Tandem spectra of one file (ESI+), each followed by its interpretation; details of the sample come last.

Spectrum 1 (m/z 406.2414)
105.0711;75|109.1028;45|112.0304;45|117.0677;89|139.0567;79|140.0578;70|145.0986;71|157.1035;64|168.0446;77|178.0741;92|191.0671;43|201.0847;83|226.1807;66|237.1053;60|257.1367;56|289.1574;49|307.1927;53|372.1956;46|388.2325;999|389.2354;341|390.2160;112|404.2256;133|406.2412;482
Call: The ion is C23H36NO3S+. This ion alone may not settle the call. RT = 2.8 min

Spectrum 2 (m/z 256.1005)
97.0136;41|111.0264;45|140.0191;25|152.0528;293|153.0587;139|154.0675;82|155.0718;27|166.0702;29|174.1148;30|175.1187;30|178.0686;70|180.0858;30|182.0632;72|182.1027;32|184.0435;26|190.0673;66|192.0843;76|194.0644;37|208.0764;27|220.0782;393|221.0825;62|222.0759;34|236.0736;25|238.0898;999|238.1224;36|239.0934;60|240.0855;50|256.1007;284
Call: The ion is C12H18NO3S+. RT = 2.8 min

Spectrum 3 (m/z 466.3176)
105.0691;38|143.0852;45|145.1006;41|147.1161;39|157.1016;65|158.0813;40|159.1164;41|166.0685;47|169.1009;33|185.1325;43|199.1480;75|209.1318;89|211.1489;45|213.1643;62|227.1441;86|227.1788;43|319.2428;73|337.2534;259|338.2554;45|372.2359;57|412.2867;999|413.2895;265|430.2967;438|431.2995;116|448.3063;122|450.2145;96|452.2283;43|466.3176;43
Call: [M+H]+ of glycocholic acid (C26H43NO6); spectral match. CC(CCC(O)=NCC(=O)O)C1CCC2C3C(O)CC4CC(O)CCC4(C)C3CC(O)C12C. RT = 3.0 min

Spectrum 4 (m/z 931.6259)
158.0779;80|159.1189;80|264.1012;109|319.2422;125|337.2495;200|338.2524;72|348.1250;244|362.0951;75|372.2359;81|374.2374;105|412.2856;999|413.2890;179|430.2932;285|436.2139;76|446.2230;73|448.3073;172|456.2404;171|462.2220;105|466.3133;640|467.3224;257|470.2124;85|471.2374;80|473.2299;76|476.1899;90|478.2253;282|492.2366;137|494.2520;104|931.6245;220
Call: The ion is C52H87N2O12+. RT = 3.1 min

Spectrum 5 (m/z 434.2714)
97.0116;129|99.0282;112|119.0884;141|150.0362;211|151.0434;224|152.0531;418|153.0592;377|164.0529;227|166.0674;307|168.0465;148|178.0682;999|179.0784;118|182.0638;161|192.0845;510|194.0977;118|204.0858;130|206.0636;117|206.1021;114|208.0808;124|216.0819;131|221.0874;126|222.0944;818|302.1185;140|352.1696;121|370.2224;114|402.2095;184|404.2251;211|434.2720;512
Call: Unknown. RT = 5.2 min

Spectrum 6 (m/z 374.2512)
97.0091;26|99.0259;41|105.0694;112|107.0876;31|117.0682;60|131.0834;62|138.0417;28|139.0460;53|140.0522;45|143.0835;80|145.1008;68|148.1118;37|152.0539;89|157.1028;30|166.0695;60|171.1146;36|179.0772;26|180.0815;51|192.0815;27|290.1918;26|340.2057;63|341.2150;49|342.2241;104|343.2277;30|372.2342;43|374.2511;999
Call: Likely formula C23H35NOS ([M+H]+, ion C23H36NOS+). RT = 6.4 min.
Chance of each structure for C23H35NOS [M+H]+: Curacin A, C=CCC(CCC(C)=CC=CCCC=CC1CSC(C2CC2C)=N1)OC: 0.50 | CC=CCC(CCC=CC=CCCC=CC1CSC(C2CC2C)=N1)OC (in silico): 0.04 | C=CCCC1=NC(C=CCCC=CC=C(C)CCC(CC=C)OC)CS1: 0.04 | something else: 0.42

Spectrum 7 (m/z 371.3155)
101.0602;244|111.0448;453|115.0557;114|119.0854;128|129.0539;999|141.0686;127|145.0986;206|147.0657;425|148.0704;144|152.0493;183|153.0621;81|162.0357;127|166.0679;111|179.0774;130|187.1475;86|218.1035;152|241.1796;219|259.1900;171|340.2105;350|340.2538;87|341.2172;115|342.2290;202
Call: The ion is C22H43O4+. RT = 10.0 min

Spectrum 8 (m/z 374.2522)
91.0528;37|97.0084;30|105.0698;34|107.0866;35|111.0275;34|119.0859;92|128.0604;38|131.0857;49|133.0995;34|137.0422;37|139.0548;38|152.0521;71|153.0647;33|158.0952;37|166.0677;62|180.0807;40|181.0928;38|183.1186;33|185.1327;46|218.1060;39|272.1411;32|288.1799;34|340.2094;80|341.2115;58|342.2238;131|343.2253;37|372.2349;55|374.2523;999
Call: Likely formula C23H35NOS ([M+H]+, ion C23H36NOS+). RT = 10.4 min.
Chance of each structure for C23H35NOS [M+H]+: Curacin A, C=CCC(CCC(C)=CC=CCCC=CC1CSC(C2CC2C)=N1)OC: 0.47 | C=CCC(CCC(C)=CC=CCCC=Cc1csc(C(C)(C)C)n1)OC: 0.12 | CCCC(CCC(C)=CC=CCCC=Cc1csc(C2CC2C)n1)OC: 0.10 | C=CCCC1=NC(C=CCCC=CC=C(C)CCC(CC=C)OC)CS1: 0.09 | something else: 0.22

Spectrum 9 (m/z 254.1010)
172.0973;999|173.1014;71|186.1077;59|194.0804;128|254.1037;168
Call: Likely formula C10H17NO5 ([M+Na]+, ion C10H17NNaO5+). RT = 10.4 min.
Chance of each structure for C10H17NO5 [M+Na]+: 2-[acetyl(2-acetyloxyethyl)amino]ethyl acetate, CC(=O)OCCN(CCOC(C)=O)C(C)=O: 0.42 | (2-acetamido-3-acetyloxybutyl) acetate, CC(=O)NC(COC(C)=O)C(C)OC(C)=O: 0.04 | CC(=O)OCC(COC(C)=O)N(C)C(C)=O (in silico): 0.03 | something else: 0.51

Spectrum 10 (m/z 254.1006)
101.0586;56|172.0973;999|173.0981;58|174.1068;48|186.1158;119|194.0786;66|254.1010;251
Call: Likely formula C10H17NO5 ([M+Na]+, ion C10H17NNaO5+). RT = 10.4 min.
Chance of each structure for C10H17NO5 [M+Na]+: 2-[acetyl(2-acetyloxyethyl)amino]ethyl acetate, CC(=O)OCCN(CCOC(C)=O)C(C)=O: 0.42 | (2-acetamido-3-acetyloxybutyl) acetate, CC(=O)NC(COC(C)=O)C(C)OC(C)=O: 0.04 | CC(=O)OCC(COC(C)=O)N(C)C(C)=O (in silico): 0.03 | something else: 0.51

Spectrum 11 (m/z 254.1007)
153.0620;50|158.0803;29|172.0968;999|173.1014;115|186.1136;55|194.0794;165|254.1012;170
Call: Likely formula C10H17NO5 ([M+Na]+, ion C10H17NNaO5+). RT = 10.9 min.
Chance of each structure for C10H17NO5 [M+Na]+: 2-[acetyl(2-acetyloxyethyl)amino]ethyl acetate, CC(=O)OCCN(CCOC(C)=O)C(C)=O: 0.42 | (2-acetamido-3-acetyloxybutyl) acetate, CC(=O)NC(COC(C)=O)C(C)OC(C)=O: 0.04 | CC(=O)OCC(COC(C)=O)N(C)C(C)=O (in silico): 0.03 | something else: 0.51

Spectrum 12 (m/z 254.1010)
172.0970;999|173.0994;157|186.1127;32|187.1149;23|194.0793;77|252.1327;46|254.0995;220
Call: Likely formula C10H17NO5 ([M+Na]+, ion C10H17NNaO5+). RT = 11.0 min.
Chance of each structure for C10H17NO5 [M+Na]+: 2-[acetyl(2-acetyloxyethyl)amino]ethyl acetate, CC(=O)OCCN(CCOC(C)=O)C(C)=O: 0.42 | (2-acetamido-3-acetyloxybutyl) acetate, CC(=O)NC(COC(C)=O)C(C)OC(C)=O: 0.04 | CC(=O)OCC(COC(C)=O)N(C)C(C)=O (in silico): 0.03 | something else: 0.51

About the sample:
Organism: Cyanobacteria
Mass spectrometer: maXis
Dataset: Cyanobacteria Plate 32 33 34
MassIVE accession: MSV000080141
